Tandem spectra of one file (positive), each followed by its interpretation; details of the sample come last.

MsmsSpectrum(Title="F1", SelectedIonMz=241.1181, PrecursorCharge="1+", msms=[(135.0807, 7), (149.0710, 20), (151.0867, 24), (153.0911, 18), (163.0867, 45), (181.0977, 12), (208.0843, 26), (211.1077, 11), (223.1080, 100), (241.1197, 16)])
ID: Ion C11H17N2O4+, likely [M+H]+ of C11H16N2O4; structure open. Class: Benzene and substituted derivatives. Confidence 0.96. tR 2.3 min.
Fragment ions: m/z 241.1197 precursor; m/z 223.1080 C11H15N2O3+ loss of H2O; m/z 211.1077 C10H15N2O3+ loss of CH2O; m/z 208.0843 C10H12N2O3+•; m/z 181.0977 C9H13N2O2+ loss of C2H4O2; m/z 163.0867 C9H11N2O+ loss of C2H6O3; m/z 153.0911 C9H13O2+ loss of C2H4N2O2; m/z 151.0867 C8H11N2O+ loss of C3H6O3; m/z 149.0710 C8H9N2O+ loss of C3H8O3; m/z 135.0807 C9H11O+ loss of C2H6N2O3

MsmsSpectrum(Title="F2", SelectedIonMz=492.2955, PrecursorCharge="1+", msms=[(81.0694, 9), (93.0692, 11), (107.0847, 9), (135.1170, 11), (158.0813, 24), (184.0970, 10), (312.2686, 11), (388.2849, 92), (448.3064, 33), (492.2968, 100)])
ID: Ion formula C27H42NO7+; adduct and structure open. Confidence 0.97. tR 7.7 min.
Fragment ions: m/z 492.2968 precursor; m/z 448.3064 C26H42NO5+ loss of CO2; m/z 388.2849 C24H38NO3+ loss of C3H4O4; m/z 184.0970 C9H14NO3+; m/z 158.0813 C7H12NO3+; m/z 135.1170 C10H15+; m/z 93.0692 C7H9+; m/z 81.0694 C6H9+

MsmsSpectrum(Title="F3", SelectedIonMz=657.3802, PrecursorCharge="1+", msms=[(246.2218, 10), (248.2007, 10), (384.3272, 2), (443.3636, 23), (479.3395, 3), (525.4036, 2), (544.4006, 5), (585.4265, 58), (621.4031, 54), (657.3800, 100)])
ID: Unknown. tR 9.0 min.

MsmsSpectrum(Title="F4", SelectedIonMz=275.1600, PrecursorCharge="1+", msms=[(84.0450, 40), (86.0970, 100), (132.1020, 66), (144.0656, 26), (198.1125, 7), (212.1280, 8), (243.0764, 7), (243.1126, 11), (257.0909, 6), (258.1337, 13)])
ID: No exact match. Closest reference: gamma-Glutamylleucine, CC(C)CC(NC(=O)CCC(N)C(=O)O)C(=O)O ([M+H]+ 261.1445), shifted by +14.0157 (+CH2). Ion C12H23N2O5+, neutral C12H22N2O5. Probably one more CH2 (methylated form or homolog); the site is not known. The scaffold is a hypothesis. tR 3.2 min.
Fragment ions: m/z 258.1337 C12H20NO5+ loss of NH3; m/z 212.1280 C11H18NO3+ loss of CH5NO2; m/z 198.1125 C10H16NO3+ loss of C2H7NO2; m/z 144.0656 C6H10NO3+ loss of C6H13NO2; m/z 132.1020 C6H14NO2+ loss of C6H9NO3; m/z 86.0970 C5H12N+ loss of C7H11NO5; m/z 84.0450 C4H6NO+ loss of C8H17NO4

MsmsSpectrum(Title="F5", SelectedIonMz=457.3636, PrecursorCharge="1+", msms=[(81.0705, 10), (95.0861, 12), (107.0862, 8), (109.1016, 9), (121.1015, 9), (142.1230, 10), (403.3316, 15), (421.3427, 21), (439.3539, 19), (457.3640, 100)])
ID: Ion C25H49N2O5+, likely [M+H]+ of C25H48N2O5; structure open. Confidence 0.78. tR 7.4 min.
Fragment ions: m/z 457.3640 precursor; m/z 439.3539 C25H47N2O4+ loss of H2O; m/z 421.3427 C25H45N2O3+ loss of 2 H2O; m/z 142.1230 C8H16NO+; m/z 121.1015 C9H13+; m/z 109.1016 C8H13+; m/z 107.0862 C8H11+; m/z 95.0861 C7H11+; m/z 81.0705 C6H9+

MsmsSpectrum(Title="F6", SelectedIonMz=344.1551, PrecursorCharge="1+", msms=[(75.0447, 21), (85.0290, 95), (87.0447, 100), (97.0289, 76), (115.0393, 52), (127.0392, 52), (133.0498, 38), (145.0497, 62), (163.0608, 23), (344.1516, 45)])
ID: Ion C12H26NO10+, likely [M+NH4]+ of C12H22O10; structure open. Class: Organooxygen compounds. Confidence 0.97. tR 0.9 min.
Fragment ions: m/z 163.0608 C6H11O5+ loss of C6H15NO5; m/z 145.0497 C6H9O4+ loss of C6H17NO6; m/z 133.0498 C5H9O4+; m/z 127.0392 C6H7O3+; m/z 115.0393 C5H7O3+; m/z 97.0289 C5H5O2+; m/z 87.0447 C4H7O2+; m/z 85.0290 C4H5O2+; m/z 75.0447 C3H7O2+

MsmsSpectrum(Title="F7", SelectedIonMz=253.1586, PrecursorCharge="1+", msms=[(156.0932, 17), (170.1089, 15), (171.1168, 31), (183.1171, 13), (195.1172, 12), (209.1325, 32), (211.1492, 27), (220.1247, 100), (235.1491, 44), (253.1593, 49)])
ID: Ion formula C18H21O+; adduct and structure open. Confidence 0.99. tR 11.0 min.
Fragment ions: m/z 253.1593 precursor; m/z 235.1491 C18H19+ loss of H2O; m/z 220.1247 C17H16+•; m/z 211.1492 C16H19+ loss of C2H2O; m/z 209.1325 C16H17+ loss of C2H4O; m/z 195.1172 C15H15+ loss of C3H6O; m/z 183.1171 C14H15+ loss of C4H6O; m/z 171.1168 C13H15+ loss of C5H6O; m/z 170.1089 C13H14+•; m/z 156.0932 C12H12+•

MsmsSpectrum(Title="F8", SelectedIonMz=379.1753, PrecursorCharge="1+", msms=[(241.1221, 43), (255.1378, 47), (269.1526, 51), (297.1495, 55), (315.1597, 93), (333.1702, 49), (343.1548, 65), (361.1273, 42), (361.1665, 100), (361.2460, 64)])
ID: Unassigned. tR 6.0 min.

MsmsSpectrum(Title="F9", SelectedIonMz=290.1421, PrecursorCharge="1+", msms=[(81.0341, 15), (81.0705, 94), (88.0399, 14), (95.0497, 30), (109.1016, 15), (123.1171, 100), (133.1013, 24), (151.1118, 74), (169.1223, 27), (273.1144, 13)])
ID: Ion C13H24NO4S+, likely [M+H]+ of C13H23NO4S; structure open. Class: Carboxylic acids and derivatives. Confidence 0.96. tR 5.3 min.
Fragment ions: m/z 169.1223 C10H17O2+ loss of C3H7NO2S; m/z 151.1118 C10H15O+ loss of C3H9NO3S; m/z 123.1171 C9H15+ loss of C4H9NO4S; m/z 109.1016 C8H13+ loss of C5H11NO4S; m/z 95.0497 C6H7O+ loss of C7H17NO3S; m/z 88.0399 C3H6NO2+; m/z 81.0705 C6H9+; m/z 81.0341 C5H5O+

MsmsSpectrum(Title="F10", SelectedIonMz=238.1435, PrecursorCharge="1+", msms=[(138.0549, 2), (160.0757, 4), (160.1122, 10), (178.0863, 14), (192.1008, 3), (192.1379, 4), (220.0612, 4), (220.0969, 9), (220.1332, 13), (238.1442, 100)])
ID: Ion C13H20NO3+, likely [M+H]+ of C13H19NO3; structure open. Confidence 0.93. tR 1.4 min.
Fragment ions: m/z 238.1442 precursor; m/z 220.1332 C13H18NO2+ loss of H2O; m/z 178.0863 C10H12NO2+ loss of C3H8O; m/z 160.1122 C11H14N+ loss of C2H6O3; m/z 160.0757 C10H10NO+ loss of C3H10O2; m/z 138.0549 C7H8NO2+ loss of C6H12O

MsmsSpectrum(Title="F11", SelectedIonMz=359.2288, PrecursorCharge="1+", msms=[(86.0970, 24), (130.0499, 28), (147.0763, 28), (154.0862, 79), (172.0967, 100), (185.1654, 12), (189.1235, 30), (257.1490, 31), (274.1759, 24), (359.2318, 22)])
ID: Ion C16H31N4O5+, likely [M+H]+ of C16H30N4O5; structure open. Class: Carboxylic acids and derivatives. Confidence 0.94. tR 1.3 min.
Chance of each structure for C16H30N4O5 [M+H]+: NCCCC(=O)NCCCC(=O)NCCCC(=O)NCCCC(=O)O: 47%; none of these: 53%
Fragment ions: m/z 359.2318 precursor; m/z 189.1235 C8H17N2O3+ loss of C8H14N2O2; m/z 185.1654 C10H21N2O+ loss of C6H10N2O4; m/z 172.0967 C8H14NO3+ loss of C8H17N3O2; m/z 154.0862 C8H12NO2+; m/z 147.0763 C5H11N2O3+; m/z 130.0499 C5H8NO3+; m/z 86.0970 C5H12N+

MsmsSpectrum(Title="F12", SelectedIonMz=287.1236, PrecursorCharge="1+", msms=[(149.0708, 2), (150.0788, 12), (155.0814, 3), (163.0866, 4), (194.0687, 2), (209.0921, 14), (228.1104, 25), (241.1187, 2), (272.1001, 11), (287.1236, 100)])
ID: Ion C12H19N2O6+, likely [M+H]+ of C12H18N2O6; structure open. Class: Carboxylic acids and derivatives. Confidence 0.95. tR 0.9 min.
Fragment ions: m/z 287.1236 precursor; m/z 241.1187 C11H17N2O4+ loss of CH2O2; m/z 228.1104 C10H16N2O4+•; m/z 209.0921 C10H13N2O3+ loss of C2H6O3; m/z 163.0866 C9H11N2O+ loss of C3H8O5; m/z 155.0814 C7H11N2O2+ loss of C5H8O4; m/z 150.0788 C8H10N2O+•; m/z 149.0708 C8H9N2O+ loss of C4H10O5

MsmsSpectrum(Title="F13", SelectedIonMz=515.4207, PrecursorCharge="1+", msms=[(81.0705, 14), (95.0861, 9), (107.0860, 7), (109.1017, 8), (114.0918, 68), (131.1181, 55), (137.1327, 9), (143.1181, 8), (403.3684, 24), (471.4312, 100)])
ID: Ion C32H55N2O3+, likely [M+H]+ of C32H54N2O3; structure open. Class: Prenol lipids. Confidence 0.94. tR 10.0 min.
Fragment ions: m/z 471.4312 C31H55N2O+ loss of CO2; m/z 403.3684 C26H47N2O+ loss of C6H8O2; m/z 143.1181 C7H15N2O+; m/z 137.1327 C10H17+; m/z 131.1181 C6H15N2O+; m/z 114.0918 C6H12NO+; m/z 109.1017 C8H13+; m/z 107.0860 C8H11+; m/z 95.0861 C7H11+; m/z 81.0705 C6H9+

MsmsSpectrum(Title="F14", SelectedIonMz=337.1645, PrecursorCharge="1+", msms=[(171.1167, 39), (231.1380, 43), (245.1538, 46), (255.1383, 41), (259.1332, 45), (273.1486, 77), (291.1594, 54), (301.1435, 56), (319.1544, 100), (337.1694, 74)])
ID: No confident match or formula. tR 6.8 min.

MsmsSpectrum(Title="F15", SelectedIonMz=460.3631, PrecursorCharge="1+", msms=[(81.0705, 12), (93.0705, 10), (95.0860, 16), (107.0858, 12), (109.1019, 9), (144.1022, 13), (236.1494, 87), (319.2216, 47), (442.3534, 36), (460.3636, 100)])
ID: lyso-DGTS or lyso-DGTA betaine lipid; LDGTS 15:0; C25H49NO6; [M+H]+. The spectrum gives chain length, not branching or attachment site. tR 10.2 min.
Fragment ions: m/z 460.3636 precursor; m/z 442.3534 C25H48NO5+ loss of H2O; m/z 236.1494 C10H22NO5+; m/z 144.1022 C7H14NO2+; m/z 109.1019 C8H13+; m/z 107.0858 C8H11+; m/z 95.0860 C7H11+; m/z 93.0705 C7H9+; m/z 81.0705 C6H9+

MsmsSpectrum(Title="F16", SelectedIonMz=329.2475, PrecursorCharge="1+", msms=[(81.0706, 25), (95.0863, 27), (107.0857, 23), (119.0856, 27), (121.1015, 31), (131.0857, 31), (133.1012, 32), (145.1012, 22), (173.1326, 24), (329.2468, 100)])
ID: Ion formula C22H33O2+; adduct and structure open. Class: Fatty Acyls. Confidence 1.00. tR 11.0 min.
Fragment ions: m/z 329.2468 precursor; m/z 173.1326 C13H17+ loss of C9H16O2; m/z 131.0857 C10H11+ loss of C12H22O2; m/z 121.1015 C9H13+; m/z 119.0856 C9H11+; m/z 107.0857 C8H11+; m/z 95.0863 C7H11+; m/z 81.0706 C6H9+

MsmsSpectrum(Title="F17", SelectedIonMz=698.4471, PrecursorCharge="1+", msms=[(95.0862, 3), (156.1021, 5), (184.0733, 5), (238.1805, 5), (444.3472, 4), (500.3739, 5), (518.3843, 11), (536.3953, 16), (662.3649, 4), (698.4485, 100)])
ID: Ion formula probably C37H64NO11+. Confidence 0.88. tR 9.4 min.
Fragment ions: m/z 698.4485 precursor; m/z 536.3953 C31H54NO6+ loss of C6H10O5; m/z 518.3843 C31H52NO5+ loss of C6H12O6; m/z 500.3739 C31H50NO4+ loss of C6H14O7; m/z 238.1805 C14H24NO2+; m/z 184.0733 C9H12O4+•; m/z 156.1021 C8H14NO2+; m/z 95.0862 C7H11+

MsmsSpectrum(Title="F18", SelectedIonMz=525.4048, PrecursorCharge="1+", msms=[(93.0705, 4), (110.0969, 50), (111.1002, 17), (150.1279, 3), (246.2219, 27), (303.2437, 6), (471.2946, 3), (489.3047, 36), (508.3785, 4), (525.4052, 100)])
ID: Ion formula C33H53N2O3+; adduct and structure open. Confidence 0.91. tR 7.4 min.
Fragment ions: m/z 525.4052 precursor; m/z 303.2437 C19H31N2O+; m/z 246.2219 C17H28N+; m/z 150.1279 C10H16N+; m/z 110.0969 C7H12N+; m/z 93.0705 C7H9+

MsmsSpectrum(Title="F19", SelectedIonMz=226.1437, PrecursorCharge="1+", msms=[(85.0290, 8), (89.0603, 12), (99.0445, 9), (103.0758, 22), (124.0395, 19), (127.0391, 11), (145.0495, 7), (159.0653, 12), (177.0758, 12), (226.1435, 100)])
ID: Best formula C12H19NO3 as [M+H]+; not identified further. tR 1.0 min.
Fragment ions: m/z 226.1435 precursor; m/z 127.0391 C6H7O3+ loss of C6H13N; m/z 124.0395 C6H6NO2+ loss of C6H14O; m/z 103.0758 C5H11O2+ loss of C7H9NO; m/z 99.0445 C5H7O2+ loss of C7H13NO; m/z 85.0290 C4H5O2+ loss of C8H15NO

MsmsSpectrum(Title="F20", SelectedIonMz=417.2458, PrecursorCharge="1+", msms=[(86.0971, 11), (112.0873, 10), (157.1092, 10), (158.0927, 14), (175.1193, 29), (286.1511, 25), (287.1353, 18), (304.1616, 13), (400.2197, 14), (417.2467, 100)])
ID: Ion C17H33N6O6+, likely [M+H]+ of C17H32N6O6; structure open. Class: Polypeptides. Confidence 0.98. tR 2.2 min.
Fragment ions: m/z 417.2467 precursor; m/z 400.2197 C17H30N5O6+ loss of NH3; m/z 304.1616 C11H22N5O5+ loss of C6H11NO; m/z 287.1353 C11H19N4O5+ loss of C6H14N2O; m/z 286.1511 C11H20N5O4+ loss of C6H13NO2; m/z 175.1193 C6H15N4O2+; m/z 158.0927 C6H12N3O2+; m/z 157.1092 C6H13N4O+; m/z 112.0873 C5H10N3+; m/z 86.0971 C5H12N+

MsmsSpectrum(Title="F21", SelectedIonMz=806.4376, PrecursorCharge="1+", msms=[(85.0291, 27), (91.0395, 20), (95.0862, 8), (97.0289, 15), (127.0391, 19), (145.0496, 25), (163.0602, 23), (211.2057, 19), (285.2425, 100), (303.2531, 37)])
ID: Ion C35H68NO19+, likely [M+NH4]+ of C35H64O19; structure open. Class: Glycerolipids. Confidence 0.97. tR 9.3 min.
Fragment ions: m/z 303.2531 C17H35O4+; m/z 285.2425 C17H33O3+; m/z 211.2057 C14H27O+; m/z 163.0602 C6H11O5+; m/z 145.0496 C6H9O4+; m/z 127.0391 C6H7O3+; m/z 97.0289 C5H5O2+; m/z 95.0862 C7H11+; m/z 91.0395 C3H7O3+; m/z 85.0291 C4H5O2+

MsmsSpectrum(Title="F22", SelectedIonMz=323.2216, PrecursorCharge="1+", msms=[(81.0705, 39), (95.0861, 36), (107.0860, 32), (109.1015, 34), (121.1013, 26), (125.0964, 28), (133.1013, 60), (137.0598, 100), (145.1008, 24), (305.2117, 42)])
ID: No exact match. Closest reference: 6-Oxocativic acid, CC1=CC(=O)C2C(C)(C)CCCC2(C)C1CCC(C)CC(=O)O ([M+H]+ 321.2424), shifted by +1.9793 (+O -CH2). Formula C19H30O4, [M+H]+. The link is tentative. tR 10.5 min.
Fragment ions: m/z 305.2117 C19H29O3+ loss of H2O; m/z 137.0598 C8H9O2+ loss of C11H22O2; m/z 125.0964 C8H13O+ loss of C11H18O3; m/z 121.1013 C9H13+; m/z 109.1015 C8H13+; m/z 107.0860 C8H11+; m/z 95.0861 C7H11+; m/z 81.0705 C6H9+

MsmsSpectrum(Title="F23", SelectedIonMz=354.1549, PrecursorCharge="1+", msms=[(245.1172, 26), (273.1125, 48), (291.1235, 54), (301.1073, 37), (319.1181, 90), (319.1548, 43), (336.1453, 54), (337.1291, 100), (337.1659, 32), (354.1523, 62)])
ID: No confident match or formula. tR 4.3 min.

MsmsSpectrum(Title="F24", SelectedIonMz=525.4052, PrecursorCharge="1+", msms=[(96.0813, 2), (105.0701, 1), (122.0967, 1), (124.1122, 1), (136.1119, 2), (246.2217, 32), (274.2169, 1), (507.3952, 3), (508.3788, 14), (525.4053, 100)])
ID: Ion formula C33H53N2O3+; adduct and structure open. Confidence 1.00. tR 7.0 min.
Fragment ions: m/z 525.4053 precursor; m/z 508.3788 C33H50NO3+ loss of NH3; m/z 507.3952 C33H51N2O2+ loss of H2O; m/z 246.2217 C17H28N+; m/z 136.1119 C9H14N+; m/z 96.0813 C6H10N+

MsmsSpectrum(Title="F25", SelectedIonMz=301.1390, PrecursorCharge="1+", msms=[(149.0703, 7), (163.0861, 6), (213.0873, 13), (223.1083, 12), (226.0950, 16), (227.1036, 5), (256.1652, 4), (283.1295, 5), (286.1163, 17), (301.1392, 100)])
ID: Ion C13H21N2O6+, likely [M+H]+ of C13H20N2O6; structure open. Confidence 0.97. tR 1.6 min.
Fragment ions: m/z 301.1392 precursor; m/z 286.1163 C12H18N2O6+•; m/z 283.1295 C13H19N2O5+ loss of H2O; m/z 227.1036 C10H15N2O4+ loss of C3H6O2; m/z 226.0950 C10H14N2O4+•; m/z 223.1083 C11H15N2O3+ loss of C2H6O3; m/z 213.0873 C9H13N2O4+ loss of C4H8O2

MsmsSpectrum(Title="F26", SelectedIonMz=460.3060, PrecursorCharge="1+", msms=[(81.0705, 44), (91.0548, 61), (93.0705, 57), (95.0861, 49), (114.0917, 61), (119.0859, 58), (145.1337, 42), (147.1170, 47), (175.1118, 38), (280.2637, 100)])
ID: Ion formula C27H42NO5+; adduct and structure open. Confidence 0.99. tR 9.1 min.
Fragment ions: m/z 280.2637 C18H34NO+ loss of C9H8O4; m/z 175.1118 C12H15O+; m/z 147.1170 C11H15+; m/z 119.0859 C9H11+; m/z 114.0917 C6H12NO+; m/z 95.0861 C7H11+; m/z 93.0705 C7H9+; m/z 91.0548 C7H7+; m/z 81.0705 C6H9+

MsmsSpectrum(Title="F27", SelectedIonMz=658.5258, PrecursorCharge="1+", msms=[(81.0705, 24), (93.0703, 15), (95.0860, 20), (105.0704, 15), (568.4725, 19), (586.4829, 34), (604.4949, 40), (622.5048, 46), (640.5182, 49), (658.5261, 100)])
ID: Ion formula C37H72NO8+; adduct and structure open. Confidence 0.94. tR 8.2 min.
Fragment ions: m/z 658.5261 precursor; m/z 640.5182 C37H70NO7+ loss of H2O; m/z 622.5048 C37H68NO6+ loss of 2 H2O; m/z 604.4949 C37H66NO5+ loss of 3 H2O; m/z 105.0704 C8H9+; m/z 95.0860 C7H11+; m/z 93.0703 C7H9+; m/z 81.0705 C6H9+

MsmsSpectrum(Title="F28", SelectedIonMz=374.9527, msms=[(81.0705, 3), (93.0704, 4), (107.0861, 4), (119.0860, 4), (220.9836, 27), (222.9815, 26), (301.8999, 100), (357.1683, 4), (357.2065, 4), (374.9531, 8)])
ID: No annotation. tR 8.9 min.

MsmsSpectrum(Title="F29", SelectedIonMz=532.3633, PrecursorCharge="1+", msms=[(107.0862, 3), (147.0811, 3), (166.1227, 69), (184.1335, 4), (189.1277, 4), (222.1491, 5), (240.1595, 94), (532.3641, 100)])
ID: Ion formula probably C31H50NO6+. Confidence 0.61. tR 6.5 min.
Fragment ions: m/z 532.3641 precursor; m/z 240.1595 C13H22NO3+; m/z 222.1491 C13H20NO2+; m/z 166.1227 C10H16NO+

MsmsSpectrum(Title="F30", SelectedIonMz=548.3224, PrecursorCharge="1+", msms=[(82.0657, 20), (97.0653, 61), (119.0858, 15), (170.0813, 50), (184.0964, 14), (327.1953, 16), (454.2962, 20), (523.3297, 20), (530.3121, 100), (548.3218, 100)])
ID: Ion formula C30H46NO8+; adduct and structure open. Confidence 0.98. tR 9.0 min.
Fragment ions: m/z 548.3218 precursor; m/z 530.3121 C30H44NO7+ loss of H2O; m/z 454.2962 C28H40NO4+ loss of C2H6O4; m/z 170.0813 C8H12NO3+; m/z 119.0858 C9H11+; m/z 97.0653 C6H9O+; m/z 82.0657 C5H8N+

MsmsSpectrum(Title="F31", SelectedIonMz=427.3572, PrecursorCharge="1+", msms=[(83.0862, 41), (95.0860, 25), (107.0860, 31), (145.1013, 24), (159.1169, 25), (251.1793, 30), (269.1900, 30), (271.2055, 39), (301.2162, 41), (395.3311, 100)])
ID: Ion formula C29H47O2+; adduct and structure open. Class: Steroids and steroid derivatives. Confidence 1.00. tR 12.5 min.
Fragment ions: m/z 395.3311 C28H43O+ loss of CH4O; m/z 301.2162 C20H29O2+ loss of C9H18; m/z 269.1900 C19H25O+ loss of C10H22O; m/z 159.1169 C12H15+; m/z 107.0860 C8H11+; m/z 95.0860 C7H11+; m/z 83.0862 C6H11+

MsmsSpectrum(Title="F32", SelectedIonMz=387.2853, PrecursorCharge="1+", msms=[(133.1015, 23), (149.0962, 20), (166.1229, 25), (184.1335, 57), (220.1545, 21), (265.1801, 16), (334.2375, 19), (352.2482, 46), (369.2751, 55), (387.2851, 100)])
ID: Ion formula C20H39N2O5+; adduct and structure open. Confidence 0.97. tR 4.3 min.
Fragment ions: m/z 387.2851 precursor; m/z 369.2751 C20H37N2O4+ loss of H2O; m/z 220.1545 C10H22NO4+ loss of C10H17NO; m/z 184.1335 C10H18NO2+; m/z 166.1229 C10H16NO+; m/z 149.0962 C10H13O+

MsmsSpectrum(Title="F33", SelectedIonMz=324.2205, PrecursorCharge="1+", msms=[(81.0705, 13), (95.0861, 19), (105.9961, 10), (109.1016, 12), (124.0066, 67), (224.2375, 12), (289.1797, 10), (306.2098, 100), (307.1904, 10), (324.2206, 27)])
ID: Ion C15H34NO4S+, likely [M+H]+ of C15H33NO4S; structure open. Class: Organic sulfonic acids and derivatives. Confidence 0.96. tR 8.9 min.
Chance of each structure for C15H33NO4S [M+H]+: CCCCCCCCCCCCC(O)C(N)CS(=O)(=O)O (in silico): 13%; CC(C)CCCCCCCCCC(O)C(N)CS(=O)(=O)O (in silico): 3%; none of these: 84%
Fragment ions: m/z 324.2206 precursor; m/z 306.2098 C15H32NO3S+ loss of H2O; m/z 224.2375 C15H30N+ loss of H4O4S; m/z 124.0066 C2H6NO3S+; m/z 109.1016 C8H13+; m/z 105.9961 C2H4NO2S+; m/z 95.0861 C7H11+; m/z 81.0705 C6H9+

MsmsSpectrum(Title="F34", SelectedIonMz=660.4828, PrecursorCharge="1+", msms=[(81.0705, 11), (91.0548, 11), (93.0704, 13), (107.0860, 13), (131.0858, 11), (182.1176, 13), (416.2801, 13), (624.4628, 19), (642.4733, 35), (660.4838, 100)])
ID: Ion formula probably C39H66NO7+. Confidence 0.65. tR 9.2 min.
Fragment ions: m/z 660.4838 precursor; m/z 642.4733 C39H64NO6+ loss of H2O; m/z 624.4628 C39H62NO5+ loss of 2 H2O; m/z 416.2801 C25H38NO4+; m/z 182.1176 C10H16NO2+; m/z 131.0858 C10H11+; m/z 107.0860 C8H11+; m/z 93.0704 C7H9+; m/z 91.0548 C7H7+; m/z 81.0705 C6H9+

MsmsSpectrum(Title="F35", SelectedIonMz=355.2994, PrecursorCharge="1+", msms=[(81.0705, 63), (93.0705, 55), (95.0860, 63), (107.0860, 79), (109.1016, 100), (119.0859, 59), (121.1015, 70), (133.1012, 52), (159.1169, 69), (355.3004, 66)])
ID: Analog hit: Agatholal | C=C1CCC2C(C)(C=O)CCCC2(C)C1CCC(C)=CCO | [M+H-H2O]+ | delta +68.0626 | +C5H8. Ion formula C25H39O+. The scaffold is a hypothesis. tR 11.2 min.
Fragment ions: m/z 355.3004 precursor; m/z 159.1169 C12H15+ loss of C13H24O; m/z 121.1015 C9H13+; m/z 119.0859 C9H11+; m/z 109.1016 C8H13+; m/z 107.0860 C8H11+; m/z 95.0860 C7H11+; m/z 93.0705 C7H9+; m/z 81.0705 C6H9+

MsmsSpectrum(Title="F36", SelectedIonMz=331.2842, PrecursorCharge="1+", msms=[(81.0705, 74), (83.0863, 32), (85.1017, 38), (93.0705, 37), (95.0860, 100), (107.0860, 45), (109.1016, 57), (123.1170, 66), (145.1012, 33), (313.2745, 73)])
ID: Ion C19H39O4+, likely [M+H]+ of C19H38O4; structure open. Confidence 1.00. tR 10.6 min.
Fragment ions: m/z 313.2745 C19H37O3+ loss of H2O; m/z 123.1170 C9H15+; m/z 109.1016 C8H13+; m/z 107.0860 C8H11+; m/z 95.0860 C7H11+; m/z 93.0705 C7H9+; m/z 85.1017 C6H13+; m/z 83.0863 C6H11+; m/z 81.0705 C6H9+

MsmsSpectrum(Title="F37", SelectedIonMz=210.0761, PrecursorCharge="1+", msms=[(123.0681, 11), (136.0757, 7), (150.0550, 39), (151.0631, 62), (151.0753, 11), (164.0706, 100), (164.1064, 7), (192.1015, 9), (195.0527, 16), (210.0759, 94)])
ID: Ion C10H12NO4+, likely [M+H]+ of C10H11NO4; structure open. Confidence 0.91. tR 4.0 min.
Fragment ions: m/z 210.0759 precursor; m/z 195.0527 C9H9NO4+•; m/z 164.0706 C9H10NO2+ loss of CH2O2; m/z 151.0753 C9H11O2+ loss of CHNO2; m/z 151.0631 C8H9NO2+•; m/z 150.0550 C8H8NO2+ loss of C2H4O2; m/z 136.0757 C8H10NO+ loss of C2H2O3; m/z 123.0681 C7H9NO+•

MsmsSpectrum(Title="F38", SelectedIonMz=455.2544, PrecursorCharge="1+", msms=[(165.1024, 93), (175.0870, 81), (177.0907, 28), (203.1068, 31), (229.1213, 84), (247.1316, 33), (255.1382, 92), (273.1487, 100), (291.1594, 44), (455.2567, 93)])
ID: Ion formula C26H35N2O5+; adduct and structure open. Confidence 0.98. tR 6.0 min.
Fragment ions: m/z 455.2567 precursor; m/z 291.1594 C17H23O4+ loss of C9H12N2O; m/z 273.1487 C17H21O3+ loss of C9H14N2O2; m/z 255.1382 C17H19O2+; m/z 203.1068 C13H15O2+; m/z 177.0907 C11H13O2+; m/z 175.0870 C10H11N2O+; m/z 165.1024 C9H13N2O+

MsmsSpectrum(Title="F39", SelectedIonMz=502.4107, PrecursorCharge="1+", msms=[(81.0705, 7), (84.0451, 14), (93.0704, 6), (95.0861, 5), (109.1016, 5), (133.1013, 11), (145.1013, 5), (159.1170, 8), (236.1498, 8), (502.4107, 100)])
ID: Level 3: LDGTS 18:0 | C28H55NO6 | [M+H]+. tR 10.8 min.
Fragment ions: m/z 502.4107 precursor; m/z 236.1498 C10H22NO5+; m/z 159.1170 C12H15+; m/z 109.1016 C8H13+; m/z 95.0861 C7H11+; m/z 93.0704 C7H9+; m/z 84.0451 C4H6NO+; m/z 81.0705 C6H9+

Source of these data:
Source given for the study: environmental samples
Instrument: Q Exactive
Preparation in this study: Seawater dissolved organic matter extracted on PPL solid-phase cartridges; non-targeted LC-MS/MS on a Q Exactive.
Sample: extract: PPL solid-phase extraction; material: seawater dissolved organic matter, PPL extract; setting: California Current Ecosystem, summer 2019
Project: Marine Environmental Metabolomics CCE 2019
